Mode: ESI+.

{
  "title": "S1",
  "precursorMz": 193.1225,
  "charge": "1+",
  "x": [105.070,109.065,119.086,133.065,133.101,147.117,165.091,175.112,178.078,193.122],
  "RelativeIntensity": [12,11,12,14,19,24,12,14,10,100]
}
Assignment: Ion formula C12H17O2+; adduct and structure open. Confidence 1.00. Eluted at 10.2 min.
Peaks:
m/z 193.122 C12H17O2+ (precursor)
m/z 175.112 C12H15O+ (loss of H2O)
m/z 165.091 C10H13O2+ (loss of C2H4)
m/z 147.117 C11H15+ (loss of CH2O2)
m/z 133.101 C10H13+ (loss of C2H4O2)
m/z 133.065 C9H9O+ (loss of C3H8O)
m/z 119.086 C9H11+ (loss of C3H6O2)
m/z 109.065 C7H9O+ (loss of C5H8O)
m/z 105.070 C8H9+ (loss of C4H8O2)
Candidates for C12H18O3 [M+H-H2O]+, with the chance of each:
Jasmonic acid, CCC=CCC1C(=O)CCC1CC(=O)O (0.45)
something else (0.55)

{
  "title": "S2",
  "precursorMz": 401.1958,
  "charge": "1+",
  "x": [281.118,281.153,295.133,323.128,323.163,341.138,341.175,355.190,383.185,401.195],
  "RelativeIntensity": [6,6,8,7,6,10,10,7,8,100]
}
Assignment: Ion formula C23H29O6+; adduct and structure open. Confidence 1.00. Eluted at 10.2 min.
Peaks:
m/z 401.195 C23H29O6+ (precursor)
m/z 341.175 C21H25O4+ (loss of C2H4O2)
m/z 341.138 C20H21O5+ (loss of C3H8O)
m/z 323.128 C20H19O4+ (loss of C3H10O2)
m/z 295.133 C19H19O3+
m/z 281.153 C19H21O2+
m/z 281.118 C18H17O3+

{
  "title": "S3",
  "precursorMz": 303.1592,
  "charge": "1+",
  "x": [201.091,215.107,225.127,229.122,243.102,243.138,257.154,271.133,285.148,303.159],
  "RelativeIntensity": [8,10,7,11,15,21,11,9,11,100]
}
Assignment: Ion formula C18H23O4+; adduct and structure open. Confidence 0.99. Eluted at 10.3 min.
Peaks:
m/z 303.159 C18H23O4+ (precursor)
m/z 285.148 C18H21O3+ (loss of H2O)
m/z 271.133 C17H19O3+ (loss of CH4O)
m/z 257.154 C17H21O2+ (loss of CH2O2)
m/z 243.138 C16H19O2+ (loss of C2H4O2)
m/z 243.102 C15H15O3+ (loss of C3H8O)
m/z 229.122 C15H17O2+ (loss of C3H6O2)
m/z 225.127 C16H17O+ (loss of C2H6O3)
m/z 215.107 C14H15O2+ (loss of C4H8O2)
m/z 201.091 C13H13O2+

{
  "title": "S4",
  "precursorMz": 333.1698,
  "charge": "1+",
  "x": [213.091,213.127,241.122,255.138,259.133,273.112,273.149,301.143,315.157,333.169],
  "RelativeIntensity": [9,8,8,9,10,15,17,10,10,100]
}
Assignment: Ion formula C19H25O5+; adduct and structure open. Confidence 1.00. Eluted at 10.3 min.
Peaks:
m/z 333.169 C19H25O5+ (precursor)
m/z 273.149 C17H21O3+ (loss of C2H4O2)
m/z 273.112 C16H17O4+ (loss of C3H8O)
m/z 259.133 C16H19O3+ (loss of C3H6O2)
m/z 255.138 C17H19O2+ (loss of C2H6O3)
m/z 241.122 C16H17O2+ (loss of C3H8O3)
m/z 213.127 C15H17O+
m/z 213.091 C14H13O2+

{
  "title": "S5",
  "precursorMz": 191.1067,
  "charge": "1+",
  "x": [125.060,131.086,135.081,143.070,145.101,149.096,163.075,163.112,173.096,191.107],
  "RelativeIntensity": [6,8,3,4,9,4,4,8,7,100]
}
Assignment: Ion formula C12H15O2+; adduct and structure open. Confidence 1.00. Eluted at 10.4 min.
Peaks:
m/z 191.107 C12H15O2+ (precursor)
m/z 173.096 C12H13O+ (loss of H2O)
m/z 163.112 C11H15O+ (loss of CO)
m/z 163.075 C10H11O2+ (loss of C2H4)
m/z 149.096 C10H13O+ (loss of C2H2O)
m/z 145.101 C11H13+ (loss of CH2O2)
m/z 135.081 C9H11O+ (loss of C3H4O)
m/z 131.086 C10H11+ (loss of C2H4O2)
m/z 125.060 C7H9O2+ (loss of C5H6)

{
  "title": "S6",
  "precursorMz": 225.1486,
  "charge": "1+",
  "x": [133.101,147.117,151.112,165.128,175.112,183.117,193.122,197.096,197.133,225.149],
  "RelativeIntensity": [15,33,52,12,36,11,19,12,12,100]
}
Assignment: C13H21O3+; most likely C13H20O3 as [M+H]+. No structure assigned. Confidence 0.94. Eluted at 10.4 min.
Peaks:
m/z 225.149 C13H21O3+ (precursor)
m/z 193.122 C12H17O2+ (loss of CH4O)
m/z 175.112 C12H15O+ (loss of CH6O2)
m/z 165.128 C11H17O+ (loss of C2H4O2)
m/z 151.112 C10H15O+ (loss of C3H6O2)
m/z 147.117 C11H15+ (loss of C2H6O3)
m/z 133.101 C10H13+ (loss of C3H8O3)

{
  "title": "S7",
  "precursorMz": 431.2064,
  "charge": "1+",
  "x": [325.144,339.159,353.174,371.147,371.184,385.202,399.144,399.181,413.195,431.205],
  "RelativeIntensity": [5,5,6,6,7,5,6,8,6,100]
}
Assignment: Ion formula C24H31O7+; adduct and structure open. Confidence 0.99. Eluted at 10.4 min.
Peaks:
m/z 431.205 C24H31O7+ (precursor)
m/z 399.181 C23H27O6+ (loss of CH4O)
m/z 385.202 C23H29O5+ (loss of CH2O2)
m/z 325.144 C20H21O4+

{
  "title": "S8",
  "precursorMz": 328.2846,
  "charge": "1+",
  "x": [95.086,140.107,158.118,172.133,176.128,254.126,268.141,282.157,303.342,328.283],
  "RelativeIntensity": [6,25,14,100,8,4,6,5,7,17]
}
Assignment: Ion formula C19H38NO3+; adduct and structure open. Confidence 1.00. Eluted at 10.6 min.
Peaks:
m/z 328.283 C19H38NO3+ (precursor)
m/z 176.128 C8H18NO3+
m/z 172.133 C9H18NO2+
m/z 158.118 C8H16NO2+
m/z 140.107 C8H14NO+
m/z 95.086 C7H11+

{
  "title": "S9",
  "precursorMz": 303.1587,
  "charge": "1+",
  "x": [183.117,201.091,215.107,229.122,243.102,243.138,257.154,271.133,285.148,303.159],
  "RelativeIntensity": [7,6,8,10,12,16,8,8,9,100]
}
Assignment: Ion formula C18H23O4+; adduct and structure open. Confidence 0.99. Eluted at 10.8 min.
Peaks:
m/z 303.159 C18H23O4+ (precursor)
m/z 285.148 C18H21O3+ (loss of H2O)
m/z 271.133 C17H19O3+ (loss of CH4O)
m/z 257.154 C17H21O2+ (loss of CH2O2)
m/z 243.138 C16H19O2+ (loss of C2H4O2)
m/z 243.102 C15H15O3+ (loss of C3H8O)
m/z 229.122 C15H17O2+ (loss of C3H6O2)
m/z 215.107 C14H15O2+ (loss of C4H8O2)
m/z 201.091 C13H13O2+
m/z 183.117 C14H15+

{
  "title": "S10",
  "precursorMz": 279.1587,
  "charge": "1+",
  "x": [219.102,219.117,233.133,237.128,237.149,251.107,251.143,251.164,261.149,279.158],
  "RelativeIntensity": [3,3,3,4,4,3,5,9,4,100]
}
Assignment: Ion formula C16H23O4+; adduct and structure open. Confidence 0.91. Eluted at 10.8 min.
Peaks:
m/z 279.158 C16H23O4+ (precursor)
m/z 261.149 C16H21O3+ (loss of H2O)
m/z 251.164 C15H23O3+ (loss of CO)
m/z 237.149 C14H21O3+ (loss of C2H2O)
m/z 219.102 C13H15O3+ (loss of C3H8O)

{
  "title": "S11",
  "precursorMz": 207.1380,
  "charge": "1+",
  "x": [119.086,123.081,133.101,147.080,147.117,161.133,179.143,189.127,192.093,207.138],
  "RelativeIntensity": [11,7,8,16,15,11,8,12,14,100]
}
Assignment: Ion formula C13H19O2+; adduct and structure open. Confidence 1.00. Eluted at 10.9 min.
Peaks:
m/z 207.138 C13H19O2+ (precursor)
m/z 189.127 C13H17O+ (loss of H2O)
m/z 179.143 C12H19O+ (loss of CO)
m/z 161.133 C12H17+ (loss of CH2O2)
m/z 147.117 C11H15+ (loss of C2H4O2)
m/z 147.080 C10H11O+ (loss of C3H8O)
m/z 133.101 C10H13+ (loss of C3H6O2)
m/z 123.081 C8H11O+ (loss of C5H8O)
m/z 119.086 C9H11+ (loss of C4H8O2)

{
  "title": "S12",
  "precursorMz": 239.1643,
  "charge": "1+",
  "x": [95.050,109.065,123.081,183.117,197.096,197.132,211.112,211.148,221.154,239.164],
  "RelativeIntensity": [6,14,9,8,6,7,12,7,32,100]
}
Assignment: Ion formula C14H23O3+; adduct and structure open. Confidence 1.00. Eluted at 11.0 min.
Peaks:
m/z 239.164 C14H23O3+ (precursor)
m/z 221.154 C14H21O2+ (loss of H2O)
m/z 123.081 C8H11O+
m/z 109.065 C7H9O+
m/z 95.050 C6H7O+

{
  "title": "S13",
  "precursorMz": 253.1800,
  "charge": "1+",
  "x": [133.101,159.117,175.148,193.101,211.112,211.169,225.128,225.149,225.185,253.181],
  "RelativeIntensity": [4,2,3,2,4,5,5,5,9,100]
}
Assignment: Ion formula C15H25O3+; adduct and structure open. Confidence 0.99. Eluted at 11.0 min.
Peaks:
m/z 253.181 C15H25O3+ (precursor)
m/z 225.185 C14H25O2+ (loss of CO)
m/z 225.149 C13H21O3+ (loss of C2H4)
m/z 211.169 C13H23O2+ (loss of C2H2O)
m/z 175.148 C13H19+ (loss of C2H6O3)
m/z 159.117 C12H15+ (loss of C3H10O3)
m/z 133.101 C10H13+

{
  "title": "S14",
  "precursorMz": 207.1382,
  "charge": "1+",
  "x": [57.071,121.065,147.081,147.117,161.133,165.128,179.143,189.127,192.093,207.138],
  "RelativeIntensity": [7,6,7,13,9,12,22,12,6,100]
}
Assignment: Ion formula C13H19O2+; adduct and structure open. Confidence 1.00. Eluted at 11.0 min.
Peaks:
m/z 207.138 C13H19O2+ (precursor)
m/z 189.127 C13H17O+ (loss of H2O)
m/z 179.143 C12H19O+ (loss of CO)
m/z 165.128 C11H17O+ (loss of C2H2O)
m/z 161.133 C12H17+ (loss of CH2O2)
m/z 147.117 C11H15+ (loss of C2H4O2)
m/z 147.081 C10H11O+ (loss of C3H8O)
m/z 121.065 C8H9O+ (loss of C5H10O)
m/z 57.071 C4H9+

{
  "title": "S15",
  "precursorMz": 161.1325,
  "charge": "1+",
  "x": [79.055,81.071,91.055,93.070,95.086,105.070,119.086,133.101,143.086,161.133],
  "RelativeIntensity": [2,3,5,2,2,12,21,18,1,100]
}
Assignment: Ion formula C12H17+; adduct and structure open. Confidence 0.99. Eluted at 11.1 min.
Peaks:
m/z 161.133 C12H17+ (precursor)
m/z 133.101 C10H13+ (loss of C2H4)
m/z 119.086 C9H11+ (loss of C3H6)
m/z 105.070 C8H9+ (loss of C4H8)
m/z 95.086 C7H11+ (loss of C5H6)
m/z 93.070 C7H9+ (loss of C5H8)
m/z 91.055 C7H7+ (loss of C5H10)
m/z 81.071 C6H9+ (loss of C6H8)
m/z 79.055 C6H7+ (loss of C6H10)

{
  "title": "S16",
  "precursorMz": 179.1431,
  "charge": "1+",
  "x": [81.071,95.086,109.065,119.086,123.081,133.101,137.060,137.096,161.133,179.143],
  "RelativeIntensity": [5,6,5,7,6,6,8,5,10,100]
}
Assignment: C12H19O+; most likely C12H18O as [M+H]+. No structure assigned. Confidence 0.95. Eluted at 11.1 min.
Peaks:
m/z 179.143 C12H19O+ (precursor)
m/z 161.133 C12H17+ (loss of H2O)
m/z 137.096 C9H13O+ (loss of C3H6)
m/z 133.101 C10H13+ (loss of C2H6O)
m/z 123.081 C8H11O+ (loss of C4H8)
m/z 119.086 C9H11+ (loss of C3H8O)
m/z 109.065 C7H9O+ (loss of C5H10)
m/z 95.086 C7H11+ (loss of C5H8O)
m/z 81.071 C6H9+ (loss of C6H10O)

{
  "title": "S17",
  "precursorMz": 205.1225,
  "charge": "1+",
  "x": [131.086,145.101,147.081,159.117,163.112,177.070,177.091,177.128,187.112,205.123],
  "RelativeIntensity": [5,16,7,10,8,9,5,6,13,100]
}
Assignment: Ion formula C13H17O2+; adduct and structure open. Confidence 1.00. Eluted at 11.1 min.
Peaks:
m/z 205.123 C13H17O2+ (precursor)
m/z 187.112 C13H15O+ (loss of H2O)
m/z 177.128 C12H17O+ (loss of CO)
m/z 177.091 C11H13O2+ (loss of C2H4)
m/z 163.112 C11H15O+ (loss of C2H2O)
m/z 159.117 C12H15+ (loss of CH2O2)
m/z 147.081 C10H11O+ (loss of C3H6O)
m/z 145.101 C11H13+ (loss of C2H4O2)
m/z 131.086 C10H11+ (loss of C3H6O2)

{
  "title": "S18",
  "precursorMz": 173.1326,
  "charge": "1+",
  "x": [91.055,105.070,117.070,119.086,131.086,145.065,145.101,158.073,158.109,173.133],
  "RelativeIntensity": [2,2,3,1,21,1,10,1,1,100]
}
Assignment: Ion formula C13H17+; adduct and structure open. Confidence 0.99. Eluted at 11.2 min.
Peaks:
m/z 173.133 C13H17+ (precursor)
m/z 145.101 C11H13+ (loss of C2H4)
m/z 131.086 C10H11+ (loss of C3H6)
m/z 119.086 C9H11+ (loss of C4H6)
m/z 117.070 C9H9+ (loss of C4H8)
m/z 105.070 C8H9+ (loss of C5H8)
m/z 91.055 C7H7+ (loss of C6H10)

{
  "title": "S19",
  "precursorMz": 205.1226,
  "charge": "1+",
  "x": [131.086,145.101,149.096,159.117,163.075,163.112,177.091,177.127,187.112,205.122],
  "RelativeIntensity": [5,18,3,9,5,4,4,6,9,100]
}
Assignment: Ion formula C13H17O2+; adduct and structure open. Confidence 1.00. Eluted at 11.2 min.
Peaks:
m/z 205.122 C13H17O2+ (precursor)
m/z 187.112 C13H15O+ (loss of H2O)
m/z 177.127 C12H17O+ (loss of CO)
m/z 177.091 C11H13O2+ (loss of C2H4)
m/z 163.112 C11H15O+ (loss of C2H2O)
m/z 163.075 C10H11O2+ (loss of C3H6)
m/z 159.117 C12H15+ (loss of CH2O2)
m/z 149.096 C10H13O+ (loss of C3H4O)
m/z 145.101 C11H13+ (loss of C2H4O2)
m/z 131.086 C10H11+ (loss of C3H6O2)

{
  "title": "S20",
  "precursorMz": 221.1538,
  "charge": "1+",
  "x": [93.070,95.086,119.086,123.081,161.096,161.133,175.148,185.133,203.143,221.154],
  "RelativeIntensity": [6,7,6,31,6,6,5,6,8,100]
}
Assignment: Ion formula C14H21O2+; adduct and structure open. Confidence 1.00. Eluted at 11.2 min.
Peaks:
m/z 221.154 C14H21O2+ (precursor)
m/z 203.143 C14H19O+ (loss of H2O)
m/z 185.133 C14H17+ (loss of 2 H2O)
m/z 175.148 C13H19+ (loss of CH2O2)
m/z 161.133 C12H17+ (loss of C2H4O2)
m/z 161.096 C11H13O+ (loss of C3H8O)
m/z 123.081 C8H11O+ (loss of C6H10O)
m/z 119.086 C9H11+
m/z 95.086 C7H11+
m/z 93.070 C7H9+

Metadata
Listed for the study as a whole: Synechococcus, environmental samples
Acquired on: Orbitrap QExactive HF
Preparation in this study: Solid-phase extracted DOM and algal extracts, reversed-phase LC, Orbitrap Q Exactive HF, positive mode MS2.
Material: mixture of algal extract and marine DOM
Data set: DOM Interlab-LCMS 2021 - lab15
Accession: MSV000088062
